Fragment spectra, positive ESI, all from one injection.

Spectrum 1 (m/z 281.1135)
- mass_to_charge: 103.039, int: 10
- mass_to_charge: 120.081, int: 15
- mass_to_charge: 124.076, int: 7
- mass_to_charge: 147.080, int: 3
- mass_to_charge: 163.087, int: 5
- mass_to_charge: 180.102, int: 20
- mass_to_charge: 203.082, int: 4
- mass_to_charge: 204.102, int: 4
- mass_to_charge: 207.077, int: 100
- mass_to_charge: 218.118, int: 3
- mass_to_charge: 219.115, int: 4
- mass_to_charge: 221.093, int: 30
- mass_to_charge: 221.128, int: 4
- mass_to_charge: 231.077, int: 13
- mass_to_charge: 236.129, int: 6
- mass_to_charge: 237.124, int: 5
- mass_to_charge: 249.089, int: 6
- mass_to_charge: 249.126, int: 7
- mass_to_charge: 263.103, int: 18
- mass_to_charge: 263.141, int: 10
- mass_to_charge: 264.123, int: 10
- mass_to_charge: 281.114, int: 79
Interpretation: Likely formula C13H16N2O5 ([M+H]+, ion C13H17N2O5+). (p = 0.84). Retention time: 3.7 min.

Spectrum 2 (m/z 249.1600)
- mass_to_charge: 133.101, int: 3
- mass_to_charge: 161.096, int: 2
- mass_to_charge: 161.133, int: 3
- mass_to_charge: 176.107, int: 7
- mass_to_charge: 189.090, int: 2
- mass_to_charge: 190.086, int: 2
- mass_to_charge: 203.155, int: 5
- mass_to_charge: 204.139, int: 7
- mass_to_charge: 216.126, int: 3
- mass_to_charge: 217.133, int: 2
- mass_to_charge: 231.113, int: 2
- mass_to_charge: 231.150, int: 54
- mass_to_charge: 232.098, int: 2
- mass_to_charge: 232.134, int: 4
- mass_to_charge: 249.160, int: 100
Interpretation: Composition C14H21N2O2+; not identified further. (p = 0.97). Retention time: 3.8 min.

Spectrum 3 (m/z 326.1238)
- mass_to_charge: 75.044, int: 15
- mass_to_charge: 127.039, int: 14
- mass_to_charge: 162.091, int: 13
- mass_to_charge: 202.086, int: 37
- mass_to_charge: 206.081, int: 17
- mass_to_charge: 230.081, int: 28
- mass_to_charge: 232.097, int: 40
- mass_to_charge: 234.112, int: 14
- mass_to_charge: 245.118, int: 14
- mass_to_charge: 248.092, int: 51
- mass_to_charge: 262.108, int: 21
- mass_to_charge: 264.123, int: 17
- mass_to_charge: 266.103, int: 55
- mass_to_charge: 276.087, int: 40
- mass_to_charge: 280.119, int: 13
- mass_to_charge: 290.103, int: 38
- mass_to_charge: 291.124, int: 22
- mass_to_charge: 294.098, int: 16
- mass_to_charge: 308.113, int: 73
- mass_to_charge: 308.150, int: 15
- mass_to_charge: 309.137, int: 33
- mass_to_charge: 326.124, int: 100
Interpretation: Likely formula C15H19NO7 ([M+H]+, ion C15H20NO7+). (p = 0.77). Retention time: 3.8 min.

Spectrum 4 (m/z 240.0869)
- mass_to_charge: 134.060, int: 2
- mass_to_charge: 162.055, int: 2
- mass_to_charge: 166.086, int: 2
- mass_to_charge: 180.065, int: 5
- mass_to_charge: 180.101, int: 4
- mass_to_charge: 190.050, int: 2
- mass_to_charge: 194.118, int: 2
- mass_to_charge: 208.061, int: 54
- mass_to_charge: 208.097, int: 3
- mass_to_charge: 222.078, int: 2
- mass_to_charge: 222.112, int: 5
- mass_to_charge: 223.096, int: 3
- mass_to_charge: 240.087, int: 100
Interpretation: Composition C11H14NO5+; not identified further. (p = 1.00). Retention time: 3.8 min.

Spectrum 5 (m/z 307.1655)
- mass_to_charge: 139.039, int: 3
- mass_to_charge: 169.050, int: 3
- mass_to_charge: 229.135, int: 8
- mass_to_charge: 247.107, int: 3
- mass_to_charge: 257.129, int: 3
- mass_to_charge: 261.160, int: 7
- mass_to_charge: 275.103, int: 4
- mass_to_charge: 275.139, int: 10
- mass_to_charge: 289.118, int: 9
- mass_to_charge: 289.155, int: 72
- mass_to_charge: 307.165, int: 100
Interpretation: Likely formula C16H22N2O4 ([M+H]+, ion C16H23N2O4+). (p = 0.89). Retention time: 3.9 min.

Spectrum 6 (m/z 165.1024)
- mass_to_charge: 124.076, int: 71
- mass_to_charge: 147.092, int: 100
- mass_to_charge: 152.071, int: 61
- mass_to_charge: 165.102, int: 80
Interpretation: Composition C9H13N2O+; not identified further. Class: Pyridines and derivatives. (p = 1.00). Retention time: 4.1 min.

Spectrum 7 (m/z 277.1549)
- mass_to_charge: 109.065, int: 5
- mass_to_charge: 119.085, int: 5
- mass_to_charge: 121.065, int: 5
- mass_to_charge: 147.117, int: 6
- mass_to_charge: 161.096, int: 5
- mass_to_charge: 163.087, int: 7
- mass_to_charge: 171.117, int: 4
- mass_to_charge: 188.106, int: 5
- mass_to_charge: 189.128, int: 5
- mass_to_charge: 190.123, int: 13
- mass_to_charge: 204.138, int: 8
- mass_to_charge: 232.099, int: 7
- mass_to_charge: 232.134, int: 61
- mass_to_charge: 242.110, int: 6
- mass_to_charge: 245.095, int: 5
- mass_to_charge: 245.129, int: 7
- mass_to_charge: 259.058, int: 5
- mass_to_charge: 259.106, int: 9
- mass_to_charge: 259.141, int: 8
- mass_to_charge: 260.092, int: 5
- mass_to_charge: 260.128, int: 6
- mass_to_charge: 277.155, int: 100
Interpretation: Composition C15H21N2O3+; not identified further. (p = 0.98). Retention time: 4.3 min.

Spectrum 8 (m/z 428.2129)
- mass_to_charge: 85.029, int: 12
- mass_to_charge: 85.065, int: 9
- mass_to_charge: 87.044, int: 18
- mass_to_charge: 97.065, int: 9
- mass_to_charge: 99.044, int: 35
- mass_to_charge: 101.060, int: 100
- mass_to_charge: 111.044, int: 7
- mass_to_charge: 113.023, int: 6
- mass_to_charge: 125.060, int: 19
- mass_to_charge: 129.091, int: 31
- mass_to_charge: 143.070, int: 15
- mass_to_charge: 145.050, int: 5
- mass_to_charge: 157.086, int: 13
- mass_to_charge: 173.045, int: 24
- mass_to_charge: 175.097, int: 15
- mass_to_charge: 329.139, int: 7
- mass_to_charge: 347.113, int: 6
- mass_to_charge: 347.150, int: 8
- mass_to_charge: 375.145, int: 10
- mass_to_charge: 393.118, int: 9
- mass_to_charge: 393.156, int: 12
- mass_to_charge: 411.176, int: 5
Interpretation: Likely formula C17H30O11 ([M+NH4]+, ion C17H34NO11+). (p = 0.93). Retention time: 4.3 min.

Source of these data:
Source given for the study: Ocean Environmental Samples
Instrument: Q Exactive
Method: Q Exactive
Data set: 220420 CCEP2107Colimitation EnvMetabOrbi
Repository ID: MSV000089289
